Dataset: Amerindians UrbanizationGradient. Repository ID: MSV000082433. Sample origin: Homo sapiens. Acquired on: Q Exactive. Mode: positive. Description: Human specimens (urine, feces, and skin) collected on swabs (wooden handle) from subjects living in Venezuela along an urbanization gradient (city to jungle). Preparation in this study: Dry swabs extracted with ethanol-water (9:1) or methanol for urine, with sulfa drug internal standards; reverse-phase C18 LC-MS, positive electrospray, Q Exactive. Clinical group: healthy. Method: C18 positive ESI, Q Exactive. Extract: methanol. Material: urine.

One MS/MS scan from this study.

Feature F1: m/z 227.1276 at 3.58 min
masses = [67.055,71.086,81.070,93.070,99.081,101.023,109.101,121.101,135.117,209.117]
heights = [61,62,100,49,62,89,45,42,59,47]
assignment = ["C5H7+","C5H11+","C6H9+","C7H9+","C6H11O+","C4H5O3+","C8H13+","C9H13+","C10H15+ loss of C2H4O4","C12H17O3+ loss of H2O"]

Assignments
F1 (227.1276): C12H19O4+; most likely C12H18O4 as [M+H]+. No structure assigned.
